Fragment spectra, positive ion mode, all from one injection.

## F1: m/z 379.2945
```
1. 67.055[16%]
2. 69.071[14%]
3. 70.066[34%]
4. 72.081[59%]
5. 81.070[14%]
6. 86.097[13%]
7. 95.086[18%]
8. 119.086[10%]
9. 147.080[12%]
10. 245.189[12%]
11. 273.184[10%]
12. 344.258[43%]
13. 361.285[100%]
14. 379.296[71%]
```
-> Likely formula C22H38N2O3 ([M+H]+, ion C22H39N2O3+). Eluted at 4.7 min.

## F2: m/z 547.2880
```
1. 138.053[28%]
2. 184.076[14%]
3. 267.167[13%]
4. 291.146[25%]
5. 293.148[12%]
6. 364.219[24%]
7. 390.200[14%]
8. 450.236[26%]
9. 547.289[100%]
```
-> Unassigned. Eluted at 5.7 min.

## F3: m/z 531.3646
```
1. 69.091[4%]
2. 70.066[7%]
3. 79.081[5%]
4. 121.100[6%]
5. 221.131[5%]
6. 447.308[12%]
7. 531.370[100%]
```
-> Unassigned. Eluted at 4.8 min.

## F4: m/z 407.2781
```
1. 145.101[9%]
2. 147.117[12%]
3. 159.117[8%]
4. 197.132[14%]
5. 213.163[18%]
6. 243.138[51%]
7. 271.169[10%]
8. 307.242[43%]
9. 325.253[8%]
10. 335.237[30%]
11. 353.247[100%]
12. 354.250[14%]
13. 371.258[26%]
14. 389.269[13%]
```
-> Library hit: 3-alpha-7-beta-12-keto; C24H38O5; [M+H]+; CC(CCC(=O)O)C1CCC2C3C(O)CC4CC(O)CCC4(C)C3CC(=O)C12C. Eluted at 4.6 min.

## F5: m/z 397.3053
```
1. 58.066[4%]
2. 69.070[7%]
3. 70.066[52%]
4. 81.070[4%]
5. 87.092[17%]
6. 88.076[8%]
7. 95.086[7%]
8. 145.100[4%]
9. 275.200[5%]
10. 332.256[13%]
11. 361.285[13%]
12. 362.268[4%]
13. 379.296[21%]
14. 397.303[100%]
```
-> Unassigned. Eluted at 4.8 min.

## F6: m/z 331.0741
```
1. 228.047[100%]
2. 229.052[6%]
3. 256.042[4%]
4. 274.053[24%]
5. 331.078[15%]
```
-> Tentative composition C16H15N2O4S+. Eluted at 4.3 min.
Structure candidates for C16H14N2O4S [M+H]+, most likely first: CC(C(=O)NCC(=O)O)c1ccc2oc(-c3cccs3)nc2c1 (in silico), p=12%; other, p=88%

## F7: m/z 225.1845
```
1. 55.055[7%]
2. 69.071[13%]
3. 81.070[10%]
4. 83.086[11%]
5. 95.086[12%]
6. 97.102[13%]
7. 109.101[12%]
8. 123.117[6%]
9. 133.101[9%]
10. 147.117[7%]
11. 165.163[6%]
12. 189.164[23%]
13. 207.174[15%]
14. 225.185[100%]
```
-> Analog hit: 12-Hydroxy lauric acid | O=C(O)CCCCCCCCCCCO | [M+H-H2O]+ | delta +26.0157 | +C2H2. Ion formula C14H25O2+. Likely change: C2H2 more (two carbons and a double bond). Treat the relationship as a lead only. Eluted at 5.4 min.

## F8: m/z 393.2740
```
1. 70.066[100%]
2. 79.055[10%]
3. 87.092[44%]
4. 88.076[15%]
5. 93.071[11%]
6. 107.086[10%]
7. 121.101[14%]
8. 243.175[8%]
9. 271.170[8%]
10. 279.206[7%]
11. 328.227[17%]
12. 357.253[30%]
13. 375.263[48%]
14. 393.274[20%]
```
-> Likely formula C22H36N2O4 ([M+H]+, ion C22H37N2O4+). Eluted at 4.2 min.

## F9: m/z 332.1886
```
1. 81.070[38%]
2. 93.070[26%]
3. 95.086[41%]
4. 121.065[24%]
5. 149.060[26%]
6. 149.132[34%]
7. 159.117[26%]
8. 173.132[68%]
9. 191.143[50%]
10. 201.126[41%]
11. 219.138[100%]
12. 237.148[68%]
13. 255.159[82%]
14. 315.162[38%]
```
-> Composition C16H30NO4S+; not identified further. Eluted at 3.8 min.

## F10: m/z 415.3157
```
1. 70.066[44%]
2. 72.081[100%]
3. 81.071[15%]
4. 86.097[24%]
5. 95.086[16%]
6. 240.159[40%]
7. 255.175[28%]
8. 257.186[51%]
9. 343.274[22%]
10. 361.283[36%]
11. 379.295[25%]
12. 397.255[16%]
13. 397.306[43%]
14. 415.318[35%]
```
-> Likely formula C22H42N2O5 ([M+H]+, ion C22H43N2O5+). Eluted at 3.8 min.

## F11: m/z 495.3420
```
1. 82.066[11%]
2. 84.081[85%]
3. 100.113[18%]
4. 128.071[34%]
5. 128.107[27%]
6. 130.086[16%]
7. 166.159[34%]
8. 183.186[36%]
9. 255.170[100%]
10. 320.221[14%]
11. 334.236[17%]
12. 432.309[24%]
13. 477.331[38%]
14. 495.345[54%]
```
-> Composition C27H47N2O6+; not identified further. Eluted at 5.1 min.

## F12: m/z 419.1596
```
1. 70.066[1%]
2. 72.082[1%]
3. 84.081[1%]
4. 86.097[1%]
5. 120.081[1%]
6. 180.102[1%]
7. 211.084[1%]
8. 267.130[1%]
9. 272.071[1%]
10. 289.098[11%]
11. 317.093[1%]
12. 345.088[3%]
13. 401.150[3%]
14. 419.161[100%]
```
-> Likely formula C19H28N2O5S ([M+Na]+, ion C19H28N2NaO5S+). Eluted at 3.9 min.
Structure candidates for C19H28N2O5S [M+Na]+, most likely first: CC(C)(CO)C(O)C(=O)NCCC(=O)NCCSC(=O)Cc1ccccc1 (in silico), p=21%; other, p=79%

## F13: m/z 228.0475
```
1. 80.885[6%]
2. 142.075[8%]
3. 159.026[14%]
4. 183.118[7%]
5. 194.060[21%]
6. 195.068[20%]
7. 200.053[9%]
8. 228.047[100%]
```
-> Composition C13H10NOS+; not identified further. Eluted at 5.6 min.

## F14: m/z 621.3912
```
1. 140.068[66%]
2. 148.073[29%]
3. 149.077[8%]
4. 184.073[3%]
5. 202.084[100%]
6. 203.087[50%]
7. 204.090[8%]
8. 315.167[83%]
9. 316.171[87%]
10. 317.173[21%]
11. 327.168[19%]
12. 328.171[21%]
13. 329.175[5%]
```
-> Unassigned. Eluted at 5.2 min.

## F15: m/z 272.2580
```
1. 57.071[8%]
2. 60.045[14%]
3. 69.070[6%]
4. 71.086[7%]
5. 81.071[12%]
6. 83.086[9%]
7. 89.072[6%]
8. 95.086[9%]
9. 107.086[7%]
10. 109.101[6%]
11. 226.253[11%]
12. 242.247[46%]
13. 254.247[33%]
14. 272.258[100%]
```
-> Composition C16H34NO2+; not identified further. Eluted at 5.6 min.

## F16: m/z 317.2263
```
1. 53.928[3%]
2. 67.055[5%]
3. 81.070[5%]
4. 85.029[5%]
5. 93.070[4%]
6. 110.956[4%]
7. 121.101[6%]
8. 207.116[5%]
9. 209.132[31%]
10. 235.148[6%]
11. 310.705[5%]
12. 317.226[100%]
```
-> The ion is best explained as C24H29+. Eluted at 4.6 min.

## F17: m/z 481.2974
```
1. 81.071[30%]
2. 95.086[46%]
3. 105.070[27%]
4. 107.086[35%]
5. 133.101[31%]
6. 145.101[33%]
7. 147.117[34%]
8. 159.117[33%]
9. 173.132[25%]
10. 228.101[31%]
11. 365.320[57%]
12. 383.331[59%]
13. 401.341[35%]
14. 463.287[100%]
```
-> Composition C27H45O5S+; not identified further. Eluted at 5.2 min.

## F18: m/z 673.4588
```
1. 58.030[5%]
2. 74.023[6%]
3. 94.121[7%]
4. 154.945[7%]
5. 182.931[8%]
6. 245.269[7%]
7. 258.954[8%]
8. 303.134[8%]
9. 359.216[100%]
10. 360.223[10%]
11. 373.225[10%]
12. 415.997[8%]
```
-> Not annotated. Eluted at 5.4 min.

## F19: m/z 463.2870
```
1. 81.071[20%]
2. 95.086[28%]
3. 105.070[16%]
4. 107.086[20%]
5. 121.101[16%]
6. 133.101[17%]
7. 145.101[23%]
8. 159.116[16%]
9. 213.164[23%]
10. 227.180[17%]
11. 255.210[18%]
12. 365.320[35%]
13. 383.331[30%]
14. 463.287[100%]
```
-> Likely formula C27H46O6S ([M+H-2H2O]+, ion C27H43O4S+). Eluted at 5.2 min.

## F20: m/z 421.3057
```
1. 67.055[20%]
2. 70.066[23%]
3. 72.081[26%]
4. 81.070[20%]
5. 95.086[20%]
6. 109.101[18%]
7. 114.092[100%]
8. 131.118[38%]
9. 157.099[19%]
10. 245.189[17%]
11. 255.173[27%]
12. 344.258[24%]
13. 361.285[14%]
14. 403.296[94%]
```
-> Likely formula C24H40N2O4 ([M+H]+, ion C24H41N2O4+). Eluted at 5.4 min.

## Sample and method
Organism or sample type: Rattus norvegicus
Instrument: Q Exactive
Preparation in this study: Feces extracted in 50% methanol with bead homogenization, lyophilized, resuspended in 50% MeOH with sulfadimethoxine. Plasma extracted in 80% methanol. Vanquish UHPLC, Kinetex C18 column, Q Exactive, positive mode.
Material: feces
Strain: Sprague Dawley
Method: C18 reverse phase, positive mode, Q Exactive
Time: time point 1
Extract: methanol-water methanol-water (1:1)
Latitude and longitude as deposited: 42.06 N, 87.67 W
Treatment: control diet
Project: ONR Primary - Stool and Plasma
MassIVE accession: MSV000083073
